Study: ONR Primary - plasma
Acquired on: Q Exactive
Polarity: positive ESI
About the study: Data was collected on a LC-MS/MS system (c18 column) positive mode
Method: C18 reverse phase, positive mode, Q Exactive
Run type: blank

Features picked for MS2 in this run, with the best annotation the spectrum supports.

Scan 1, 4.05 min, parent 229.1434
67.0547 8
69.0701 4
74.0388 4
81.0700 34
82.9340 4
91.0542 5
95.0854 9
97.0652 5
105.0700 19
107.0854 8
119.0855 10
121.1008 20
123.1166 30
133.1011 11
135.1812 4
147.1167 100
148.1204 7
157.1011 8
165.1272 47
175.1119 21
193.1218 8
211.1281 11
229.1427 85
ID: Fragments: 165.1272 C11H17O+, 147.1167 C11H15+, 81.0700 C6H9+. [M+H]+ of C12H20O4. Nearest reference: FA 12:2;O2; the fit is partial.

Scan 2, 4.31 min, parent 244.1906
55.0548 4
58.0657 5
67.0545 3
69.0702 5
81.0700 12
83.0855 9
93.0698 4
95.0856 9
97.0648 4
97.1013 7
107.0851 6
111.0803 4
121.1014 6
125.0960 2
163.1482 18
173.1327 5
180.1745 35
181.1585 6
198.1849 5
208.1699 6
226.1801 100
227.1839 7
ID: Peaks explained: 226.1801 C13H24NO2+, 180.1745 C12H22N+. Ion C13H26NO3+, likely [M+H]+ of C13H25NO3; structure open.
Candidates for C13H25NO3 [M+H]+, with the chance of each: 13-amino-13-oxotridecanoic acid, NC(=O)CCCCCCCCCCCC(=O)O (in silico): 21%; none of these: 79%

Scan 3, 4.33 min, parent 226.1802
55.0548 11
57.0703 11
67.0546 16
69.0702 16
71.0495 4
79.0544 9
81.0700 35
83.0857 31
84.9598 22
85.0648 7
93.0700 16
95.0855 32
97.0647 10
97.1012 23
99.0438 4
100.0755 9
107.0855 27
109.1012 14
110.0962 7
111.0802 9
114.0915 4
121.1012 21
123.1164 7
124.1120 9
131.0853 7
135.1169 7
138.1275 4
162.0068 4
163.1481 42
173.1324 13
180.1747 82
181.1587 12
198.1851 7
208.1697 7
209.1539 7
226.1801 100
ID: Peaks explained: 180.1747 C12H22N+, 163.1481 C12H19+, 81.0700 C6H9+. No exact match. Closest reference: FA 13:1;O2 ([M+H-H2O]+ 227.1642), shifted by -0.9840 (+HN -O). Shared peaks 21, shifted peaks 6. Ion formula C13H24NO2+. Suggests O replaced by NH (such as acid to amide). The formula is firmer than the structure. Co-elutes with 2, which gives this ion as a fragment: possibly formed in the source.

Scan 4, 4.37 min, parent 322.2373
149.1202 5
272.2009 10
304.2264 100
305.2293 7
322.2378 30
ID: Fragment formulas: 304.2264 C19H30NO2+, 272.2009 C18H26NO+. Ion C19H32NO3+, likely [M+H]+ of C19H31NO3; structure open.

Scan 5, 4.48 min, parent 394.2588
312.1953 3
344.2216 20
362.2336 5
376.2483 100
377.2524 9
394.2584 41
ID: Ion C22H36NO5+, likely [M+H]+ of C22H35NO5; structure open. Class: Prenol lipids.

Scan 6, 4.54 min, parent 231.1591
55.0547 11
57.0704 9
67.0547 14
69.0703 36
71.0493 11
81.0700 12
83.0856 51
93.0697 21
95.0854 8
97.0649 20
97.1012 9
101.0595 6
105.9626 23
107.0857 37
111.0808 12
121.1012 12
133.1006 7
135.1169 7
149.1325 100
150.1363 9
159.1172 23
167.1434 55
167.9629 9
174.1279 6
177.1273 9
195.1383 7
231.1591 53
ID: Assigned ions: 167.1434 C11H19O+, 149.1325 C11H17+. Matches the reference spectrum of Dodecanedioic acid. Formula C12H22O4, ion [M+H]+, structure O=C(O)CCCCCCCCCCC(=O)O. Lipid shorthand: FA 12:1;O2. Branching and double-bond position are not determined by this spectrum. Compound class: Fatty Acyls.

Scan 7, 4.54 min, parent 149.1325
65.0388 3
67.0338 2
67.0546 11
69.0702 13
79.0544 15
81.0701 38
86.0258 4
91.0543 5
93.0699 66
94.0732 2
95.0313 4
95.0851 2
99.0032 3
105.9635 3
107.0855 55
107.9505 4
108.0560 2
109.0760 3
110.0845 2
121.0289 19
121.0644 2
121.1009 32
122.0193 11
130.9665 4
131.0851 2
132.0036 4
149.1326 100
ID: The ion is C11H17+. Possibly formed in the source.

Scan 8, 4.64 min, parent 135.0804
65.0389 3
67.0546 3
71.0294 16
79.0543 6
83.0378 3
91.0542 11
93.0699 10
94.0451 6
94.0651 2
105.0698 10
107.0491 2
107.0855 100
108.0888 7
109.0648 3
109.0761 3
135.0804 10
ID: Ion C9H11O+, likely [M+H]+ of C9H10O; structure open.
Candidates for C9H10O [M+H]+, with the chance of each: 3,4-Dimethylbenzaldehyde, Cc1ccc(C=O)cc1C: 15%; 2,4-Dimethylbenzaldehyde, Cc1ccc(C=O)c(C)c1: 7%; 3,5-Dimethylbenzaldehyde, Cc1cc(C)cc(C=O)c1: 4%; none of these: 74%

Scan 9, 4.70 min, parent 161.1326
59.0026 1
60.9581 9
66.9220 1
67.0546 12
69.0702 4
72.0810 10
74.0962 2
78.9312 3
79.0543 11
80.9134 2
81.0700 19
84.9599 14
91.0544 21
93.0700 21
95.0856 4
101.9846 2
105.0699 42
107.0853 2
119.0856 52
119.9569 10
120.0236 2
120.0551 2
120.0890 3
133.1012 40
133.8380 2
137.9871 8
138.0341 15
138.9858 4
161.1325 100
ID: Fragment formulas: 133.1012 C10H13+, 119.0856 C9H11+, 105.0699 C8H9+. The ion is C12H17+.

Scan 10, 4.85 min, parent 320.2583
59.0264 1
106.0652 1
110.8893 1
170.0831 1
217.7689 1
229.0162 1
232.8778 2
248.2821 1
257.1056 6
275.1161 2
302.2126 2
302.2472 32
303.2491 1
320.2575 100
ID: The ion is C20H34NO2+.

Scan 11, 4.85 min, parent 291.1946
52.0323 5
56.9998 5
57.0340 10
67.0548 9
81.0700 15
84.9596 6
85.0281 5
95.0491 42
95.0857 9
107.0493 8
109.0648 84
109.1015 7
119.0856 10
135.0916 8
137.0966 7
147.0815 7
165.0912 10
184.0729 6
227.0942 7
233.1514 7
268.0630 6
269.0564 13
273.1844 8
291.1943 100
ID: Assigned ions: 119.0856 C9H11+, 109.0648 C7H9O+, 95.0491 C6H7O+, 81.0700 C6H9+. The ion is C18H27O3+.
Candidates for C18H26O3 [M+H]+, with the chance of each: CC12CC(O)C3C4CCC(=O)C=C4CCC3C1CCC2O: 12%; CC12CCC(=O)C=C1CCC1C2OCC2(C)C(O)CCC12: 10%; CCC1C2CCC3=CC(=O)CCC3C2CCC1(C)C(=O)O: 8%; CC12CCC3C4CCC(=O)C=C4CCC3C1CC(O)C2O (in silico): 4%; none of these: 66%

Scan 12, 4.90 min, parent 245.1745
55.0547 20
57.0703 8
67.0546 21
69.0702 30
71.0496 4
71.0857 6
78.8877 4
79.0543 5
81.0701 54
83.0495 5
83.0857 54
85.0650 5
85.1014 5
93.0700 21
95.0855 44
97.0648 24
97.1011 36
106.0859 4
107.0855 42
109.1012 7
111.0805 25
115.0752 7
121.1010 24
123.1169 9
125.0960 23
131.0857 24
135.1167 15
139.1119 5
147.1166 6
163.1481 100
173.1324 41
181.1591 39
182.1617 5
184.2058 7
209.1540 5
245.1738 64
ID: Main product ions: 163.1481 C12H19+, 95.0855 C7H11+, 83.0857 C6H11+, 81.0701 C6H9+. [M+H]+, C13H24O4, O=C(O)CCCCCCCCCCCC(=O)O, Brassylic acid [level 2] Branching and double-bond position are not determined by this spectrum. Compound class: Lipids and lipid-like molecules > Fatty Acyls.

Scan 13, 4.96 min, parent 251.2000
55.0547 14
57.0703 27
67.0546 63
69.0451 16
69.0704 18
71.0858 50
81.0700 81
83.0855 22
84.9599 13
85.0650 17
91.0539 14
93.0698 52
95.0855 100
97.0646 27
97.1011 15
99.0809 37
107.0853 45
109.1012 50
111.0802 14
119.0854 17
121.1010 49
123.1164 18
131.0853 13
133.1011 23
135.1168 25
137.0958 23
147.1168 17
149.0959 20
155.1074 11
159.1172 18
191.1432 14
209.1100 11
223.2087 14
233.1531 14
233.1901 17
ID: The ion is C16H27O2+.

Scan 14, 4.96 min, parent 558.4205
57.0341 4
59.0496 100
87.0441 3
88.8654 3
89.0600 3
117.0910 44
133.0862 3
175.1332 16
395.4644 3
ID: C27H56O10, seen as [M+NH4]+; assigned to PPG (9), CC(O)COC(C)COC(C)COC(C)COC(C)COC(C)COC(C)COC(C)COC(C)CO. Class: Organooxygen compounds.
Candidates for C27H56O10 [M+NH4]+, with the chance of each: PPG (9), CC(O)COC(C)COC(C)COC(C)COC(C)COC(C)COC(C)COC(C)COC(C)CO: 97%; none of these: 3%

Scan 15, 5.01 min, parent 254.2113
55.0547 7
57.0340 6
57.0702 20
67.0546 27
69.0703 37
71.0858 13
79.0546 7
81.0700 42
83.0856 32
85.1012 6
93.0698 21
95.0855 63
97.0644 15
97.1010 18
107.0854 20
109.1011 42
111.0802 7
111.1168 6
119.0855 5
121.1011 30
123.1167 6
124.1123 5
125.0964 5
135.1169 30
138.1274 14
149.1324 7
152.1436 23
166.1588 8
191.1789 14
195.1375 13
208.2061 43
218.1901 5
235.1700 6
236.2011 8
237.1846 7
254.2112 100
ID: The ion is C15H28NO2+.

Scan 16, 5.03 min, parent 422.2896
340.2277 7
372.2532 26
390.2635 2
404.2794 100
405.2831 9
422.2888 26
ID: Main product ions: 404.2794 C24H38NO4+, 372.2532 C23H34NO3+, 340.2277 C22H30NO2+. Ion C24H40NO5+, likely [M+H]+ of C24H39NO5; structure open. Class: Prenol lipids.

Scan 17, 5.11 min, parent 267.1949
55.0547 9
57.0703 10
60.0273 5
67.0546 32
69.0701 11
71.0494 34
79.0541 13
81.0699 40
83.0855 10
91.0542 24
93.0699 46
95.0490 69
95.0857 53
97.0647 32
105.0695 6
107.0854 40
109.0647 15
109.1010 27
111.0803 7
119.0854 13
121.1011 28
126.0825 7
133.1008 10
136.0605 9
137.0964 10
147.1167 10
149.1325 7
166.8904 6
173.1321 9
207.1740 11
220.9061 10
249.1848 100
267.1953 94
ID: The ion is C16H27O3+.

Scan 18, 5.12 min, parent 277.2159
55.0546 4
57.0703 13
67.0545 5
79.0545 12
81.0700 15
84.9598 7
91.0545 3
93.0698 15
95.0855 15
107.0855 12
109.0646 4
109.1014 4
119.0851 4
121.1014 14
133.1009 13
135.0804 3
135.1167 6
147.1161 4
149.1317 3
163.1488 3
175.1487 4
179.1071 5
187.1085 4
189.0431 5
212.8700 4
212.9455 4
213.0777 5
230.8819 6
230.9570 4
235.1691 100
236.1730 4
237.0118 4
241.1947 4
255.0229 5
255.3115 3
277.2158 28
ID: The ion is C18H29O2+.
